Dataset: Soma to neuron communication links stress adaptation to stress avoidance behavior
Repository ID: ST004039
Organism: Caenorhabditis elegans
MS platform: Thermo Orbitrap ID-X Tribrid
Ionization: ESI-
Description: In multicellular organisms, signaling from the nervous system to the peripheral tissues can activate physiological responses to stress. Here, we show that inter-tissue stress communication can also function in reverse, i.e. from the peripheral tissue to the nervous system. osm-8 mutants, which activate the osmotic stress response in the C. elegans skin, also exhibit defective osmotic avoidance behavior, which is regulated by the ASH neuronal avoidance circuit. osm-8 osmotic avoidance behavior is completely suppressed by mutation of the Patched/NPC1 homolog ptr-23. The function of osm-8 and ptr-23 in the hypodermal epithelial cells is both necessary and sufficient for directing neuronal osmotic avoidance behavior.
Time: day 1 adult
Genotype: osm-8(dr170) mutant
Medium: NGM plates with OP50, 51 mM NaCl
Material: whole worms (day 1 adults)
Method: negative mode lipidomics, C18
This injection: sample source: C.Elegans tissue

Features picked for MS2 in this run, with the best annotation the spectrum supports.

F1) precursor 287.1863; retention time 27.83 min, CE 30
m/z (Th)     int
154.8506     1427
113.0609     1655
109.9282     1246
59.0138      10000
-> Composition C15H27O5-; not identified further. (p = 0.99).
Annotated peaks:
  113.0609 C6H9O2-
  59.0138 C2H3O2-

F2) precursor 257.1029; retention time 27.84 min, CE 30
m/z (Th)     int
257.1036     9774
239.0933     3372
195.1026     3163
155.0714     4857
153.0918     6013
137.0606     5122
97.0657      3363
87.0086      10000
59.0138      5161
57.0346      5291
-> Composition C12H17O6-; not identified further. (p = 0.99).
Annotated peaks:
  257.1036 C12H17O6- precursor
  239.0933 C12H15O5-
  195.1026 C11H15O3-
  155.0714 C8H11O3-
  153.0918 C9H13O2-
  137.0606 C8H9O2-
  97.0657 C6H9O-
  87.0086 C3H3O3-
  59.0138 C2H3O2-
  57.0346 C3H5O-

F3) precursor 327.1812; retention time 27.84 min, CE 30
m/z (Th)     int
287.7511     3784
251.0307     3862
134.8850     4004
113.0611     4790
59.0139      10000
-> Composition C17H27O6-; not identified further. (p = 0.91).
Annotated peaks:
  113.0611 C6H9O2-
  59.0139 C2H3O2-

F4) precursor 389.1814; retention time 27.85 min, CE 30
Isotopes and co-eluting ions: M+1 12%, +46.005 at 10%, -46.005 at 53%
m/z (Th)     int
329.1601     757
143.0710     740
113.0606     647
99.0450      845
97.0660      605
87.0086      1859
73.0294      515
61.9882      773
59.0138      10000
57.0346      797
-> Composition C18H29O9-; not identified further. (p = 1.00).
Annotated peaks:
  329.1601 C16H25O7-
  143.0710 C7H11O3-
  113.0606 C6H9O2-
  99.0450 C5H7O2-
  97.0660 C6H9O-
  87.0086 C3H3O3-
  73.0294 C3H5O2-
  59.0138 C2H3O2-
  57.0346 C3H5O-

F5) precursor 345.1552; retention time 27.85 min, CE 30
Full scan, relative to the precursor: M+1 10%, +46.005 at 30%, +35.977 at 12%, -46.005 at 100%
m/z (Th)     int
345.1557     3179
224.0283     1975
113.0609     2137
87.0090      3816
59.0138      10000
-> Composition C16H25O8-; not identified further. (p = 0.91).
Annotated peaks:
  345.1557 C16H25O8- precursor
  113.0609 C6H9O2-
  87.0090 C3H3O3-
  59.0138 C2H3O2-

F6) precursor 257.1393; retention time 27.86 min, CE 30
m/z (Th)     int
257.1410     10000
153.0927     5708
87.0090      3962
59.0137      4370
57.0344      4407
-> Composition C13H21O5-; not identified further. (p = 0.99).
Annotated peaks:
  257.1410 C13H21O5- precursor
  153.0927 C9H13O2-
  87.0090 C3H3O3-
  59.0137 C2H3O2-
  57.0344 C3H5O-

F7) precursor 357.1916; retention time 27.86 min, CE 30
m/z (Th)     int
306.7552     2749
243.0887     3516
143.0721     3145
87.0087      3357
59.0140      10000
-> Composition C18H29O7-; not identified further. (p = 0.96).
Annotated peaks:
  143.0721 C7H11O3-
  87.0087 C3H3O3-
  59.0140 C2H3O2-

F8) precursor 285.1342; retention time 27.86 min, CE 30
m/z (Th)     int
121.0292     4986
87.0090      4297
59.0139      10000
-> Composition C14H21O6-; not identified further. (p = 0.99).
Annotated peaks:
  121.0292 C7H5O2-
  87.0090 C3H3O3-
  59.0139 C2H3O2-

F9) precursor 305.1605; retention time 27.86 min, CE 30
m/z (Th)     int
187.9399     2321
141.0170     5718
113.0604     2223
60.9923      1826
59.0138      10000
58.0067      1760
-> Composition C14H25O7-; not identified further. This ion alone may not settle the call. (p = 0.98).
Annotated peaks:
  113.0604 C6H9O2-
  60.9923 CHO3-
  59.0138 C2H3O2-

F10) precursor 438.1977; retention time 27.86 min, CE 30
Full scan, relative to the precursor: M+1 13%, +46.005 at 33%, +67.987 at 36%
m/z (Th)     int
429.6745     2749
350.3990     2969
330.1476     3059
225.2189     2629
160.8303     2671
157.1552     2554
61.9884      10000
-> Unknown.

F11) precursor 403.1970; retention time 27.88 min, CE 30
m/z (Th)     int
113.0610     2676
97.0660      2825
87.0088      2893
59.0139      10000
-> Composition C19H31O9-; not identified further. (p = 0.98).
Annotated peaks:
  113.0610 C6H9O2-
  97.0660 C6H9O-
  87.0088 C3H3O3-
  59.0139 C2H3O2-

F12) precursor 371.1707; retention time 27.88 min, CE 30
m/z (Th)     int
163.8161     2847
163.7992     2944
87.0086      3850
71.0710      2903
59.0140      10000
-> Composition C18H27O8-; not identified further. (p = 0.96).
Annotated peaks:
  87.0086 C3H3O3-
  59.0140 C2H3O2-

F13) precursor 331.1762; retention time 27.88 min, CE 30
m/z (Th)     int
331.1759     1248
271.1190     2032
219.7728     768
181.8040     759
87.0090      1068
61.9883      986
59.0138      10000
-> Composition C16H27O7-; not identified further. (p = 0.98).
Annotated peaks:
  331.1759 C16H27O7- precursor
  271.1190 C13H19O6-
  87.0090 C3H3O3-
  59.0138 C2H3O2-

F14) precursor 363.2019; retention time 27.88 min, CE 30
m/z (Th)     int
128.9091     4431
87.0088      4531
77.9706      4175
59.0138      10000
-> Composition C17H31O8-; not identified further. (p = 0.96).
Annotated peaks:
  87.0088 C3H3O3-
  59.0138 C2H3O2-

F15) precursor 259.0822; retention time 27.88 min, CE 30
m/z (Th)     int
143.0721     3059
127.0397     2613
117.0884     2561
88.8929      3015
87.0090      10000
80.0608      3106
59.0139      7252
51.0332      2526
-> Composition C11H15O7-; not identified further. (p = 0.99).
Annotated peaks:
  143.0721 C7H11O3-
  127.0397 C6H7O3-
  87.0090 C3H3O3-
  59.0139 C2H3O2-

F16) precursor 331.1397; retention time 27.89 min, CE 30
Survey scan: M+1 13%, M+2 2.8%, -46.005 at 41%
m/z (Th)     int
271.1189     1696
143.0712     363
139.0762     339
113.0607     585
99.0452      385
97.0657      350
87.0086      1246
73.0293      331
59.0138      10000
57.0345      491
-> Composition C15H23O8-; not identified further. (p = 1.00).
Annotated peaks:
  271.1189 C13H19O6-
  113.0607 C6H9O2-
  87.0086 C3H3O3-
  59.0138 C2H3O2-
  57.0345 C3H5O-

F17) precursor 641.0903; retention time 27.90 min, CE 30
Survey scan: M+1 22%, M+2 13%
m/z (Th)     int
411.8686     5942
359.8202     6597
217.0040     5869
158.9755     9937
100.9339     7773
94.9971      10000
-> Unassigned.

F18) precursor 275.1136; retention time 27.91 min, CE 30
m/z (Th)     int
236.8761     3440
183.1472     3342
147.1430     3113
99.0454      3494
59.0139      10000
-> Composition C12H19O7-; not identified further. (p = 0.93).
Annotated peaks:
  99.0454 C5H7O2-
  59.0139 C2H3O2-

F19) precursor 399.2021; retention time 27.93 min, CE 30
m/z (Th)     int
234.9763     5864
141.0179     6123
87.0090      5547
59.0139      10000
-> Composition C20H31O8-; not identified further. (p = 0.90).
Annotated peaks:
  87.0090 C3H3O3-
  59.0139 C2H3O2-

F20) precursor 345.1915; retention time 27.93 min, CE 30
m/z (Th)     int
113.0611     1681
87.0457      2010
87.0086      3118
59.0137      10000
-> Composition C17H29O7-; not identified further. (p = 0.91).
Annotated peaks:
  113.0611 C6H9O2-
  87.0457 C4H7O2-
  87.0086 C3H3O3-
  59.0137 C2H3O2-

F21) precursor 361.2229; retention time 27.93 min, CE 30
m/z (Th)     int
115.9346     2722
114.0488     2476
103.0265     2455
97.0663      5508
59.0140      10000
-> Composition C18H33O7-; not identified further. (p = 0.95).
Annotated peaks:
  97.0663 C6H9O-
  59.0140 C2H3O2-

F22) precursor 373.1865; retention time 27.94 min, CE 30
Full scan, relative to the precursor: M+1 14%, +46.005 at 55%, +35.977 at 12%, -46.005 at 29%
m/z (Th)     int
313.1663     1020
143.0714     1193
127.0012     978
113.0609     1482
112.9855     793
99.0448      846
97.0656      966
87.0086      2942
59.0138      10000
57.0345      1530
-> Composition C18H29O8-; not identified further. (p = 1.00).
Annotated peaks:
  313.1663 C16H25O6-
  143.0714 C7H11O3-
  113.0609 C6H9O2-
  99.0448 C5H7O2-
  97.0656 C6H9O-
  87.0086 C3H3O3-
  59.0138 C2H3O2-
  57.0345 C3H5O-

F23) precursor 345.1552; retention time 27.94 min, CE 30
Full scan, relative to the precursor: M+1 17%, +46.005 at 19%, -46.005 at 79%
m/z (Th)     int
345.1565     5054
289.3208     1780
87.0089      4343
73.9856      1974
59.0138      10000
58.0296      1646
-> Composition C16H25O8-; not identified further. (p = 0.92).
Annotated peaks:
  345.1565 C16H25O8- precursor
  87.0089 C3H3O3-
  59.0138 C2H3O2-

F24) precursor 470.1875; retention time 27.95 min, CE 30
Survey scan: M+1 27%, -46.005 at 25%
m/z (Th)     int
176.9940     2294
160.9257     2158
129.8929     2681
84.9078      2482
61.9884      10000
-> Not annotated.

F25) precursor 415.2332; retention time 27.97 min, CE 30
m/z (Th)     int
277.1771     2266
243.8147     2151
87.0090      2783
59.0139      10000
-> Composition C21H35O8-; not identified further. (p = 0.94).
Annotated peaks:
  87.0090 C3H3O3-
  59.0139 C2H3O2-

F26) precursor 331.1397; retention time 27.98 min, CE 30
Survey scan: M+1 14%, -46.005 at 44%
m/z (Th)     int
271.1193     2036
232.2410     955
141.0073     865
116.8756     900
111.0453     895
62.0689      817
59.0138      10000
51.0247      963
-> Composition C15H23O8-; not identified further. (p = 0.94).
Annotated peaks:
  271.1193 C13H19O6-
  111.0453 C6H7O2-
  59.0138 C2H3O2-
  51.0247 C4H3-

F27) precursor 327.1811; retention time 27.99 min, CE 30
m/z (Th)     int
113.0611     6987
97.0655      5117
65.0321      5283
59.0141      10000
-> Composition C17H27O6-; not identified further. (p = 0.94).
Annotated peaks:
  113.0611 C6H9O2-
  97.0655 C6H9O-
  59.0141 C2H3O2-

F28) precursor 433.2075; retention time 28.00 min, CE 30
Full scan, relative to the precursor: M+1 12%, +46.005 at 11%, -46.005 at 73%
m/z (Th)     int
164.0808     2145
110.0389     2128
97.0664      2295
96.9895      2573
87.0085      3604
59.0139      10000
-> Composition C20H33O10-; not identified further. (p = 0.91).
Annotated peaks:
  97.0664 C6H9O-
  87.0085 C3H3O3-
  59.0139 C2H3O2-

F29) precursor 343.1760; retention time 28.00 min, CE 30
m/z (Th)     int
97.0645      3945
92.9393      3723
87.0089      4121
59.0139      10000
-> Composition C17H27O7-; not identified further. (p = 0.97).
Annotated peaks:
  87.0089 C3H3O3-
  59.0139 C2H3O2-

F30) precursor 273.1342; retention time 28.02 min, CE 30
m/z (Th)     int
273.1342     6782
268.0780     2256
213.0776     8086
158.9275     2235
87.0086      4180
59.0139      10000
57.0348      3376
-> Composition C13H21O6-; not identified further. (p = 1.00).
Annotated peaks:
  273.1342 C13H21O6- precursor
  213.0776 C10H13O5-
  87.0086 C3H3O3-
  59.0139 C2H3O2-
  57.0348 C3H5O-

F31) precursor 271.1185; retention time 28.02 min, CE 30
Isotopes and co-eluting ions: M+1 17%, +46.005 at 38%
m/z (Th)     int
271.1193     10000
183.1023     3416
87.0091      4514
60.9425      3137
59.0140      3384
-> Composition C13H19O6-; not identified further. (p = 0.90).
Annotated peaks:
  271.1193 C13H19O6- precursor
  183.1023 C10H15O3-
  87.0091 C3H3O3-
  59.0140 C2H3O2-

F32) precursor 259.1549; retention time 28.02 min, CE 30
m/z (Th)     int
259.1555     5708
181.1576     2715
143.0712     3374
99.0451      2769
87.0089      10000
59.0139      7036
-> Composition C13H23O5-; not identified further. (p = 1.00).
Annotated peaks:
  259.1555 C13H23O5- precursor
  143.0712 C7H11O3-
  99.0451 C5H7O2-
  87.0089 C3H3O3-
  59.0139 C2H3O2-

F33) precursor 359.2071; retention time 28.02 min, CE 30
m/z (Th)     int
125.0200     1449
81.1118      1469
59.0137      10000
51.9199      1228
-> Composition C18H31O7-; not identified further. (p = 0.93).
Annotated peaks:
  59.0137 C2H3O2-

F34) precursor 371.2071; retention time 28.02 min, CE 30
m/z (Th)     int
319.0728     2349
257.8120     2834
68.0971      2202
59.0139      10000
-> Composition C19H31O7-; not identified further. (p = 0.95).
Annotated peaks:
  59.0139 C2H3O2-

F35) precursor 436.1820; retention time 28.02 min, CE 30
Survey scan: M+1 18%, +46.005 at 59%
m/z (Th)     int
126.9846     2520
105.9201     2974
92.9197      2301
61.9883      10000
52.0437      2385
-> Unassigned.

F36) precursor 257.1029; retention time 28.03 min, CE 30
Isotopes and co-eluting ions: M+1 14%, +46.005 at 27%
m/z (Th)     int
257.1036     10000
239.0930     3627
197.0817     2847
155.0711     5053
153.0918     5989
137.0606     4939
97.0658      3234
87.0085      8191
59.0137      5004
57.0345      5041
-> Composition C12H17O6-; not identified further. (p = 0.99).
Annotated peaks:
  257.1036 C12H17O6- precursor
  239.0930 C12H15O5-
  197.0817 C10H13O4-
  155.0711 C8H11O3-
  153.0918 C9H13O2-
  137.0606 C8H9O2-
  97.0658 C6H9O-
  87.0085 C3H3O3-
  59.0137 C2H3O2-
  57.0345 C3H5O-

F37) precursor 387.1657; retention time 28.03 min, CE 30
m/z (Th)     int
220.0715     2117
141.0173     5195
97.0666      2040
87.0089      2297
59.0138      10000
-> Composition C18H27O9-; not identified further. (p = 0.91).
Annotated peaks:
  97.0666 C6H9O-
  87.0089 C3H3O3-
  59.0138 C2H3O2-

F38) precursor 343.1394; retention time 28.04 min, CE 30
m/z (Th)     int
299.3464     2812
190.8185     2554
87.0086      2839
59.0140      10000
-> Composition C16H23O8-; not identified further. (p = 0.94).
Annotated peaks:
  87.0086 C3H3O3-
  59.0140 C2H3O2-
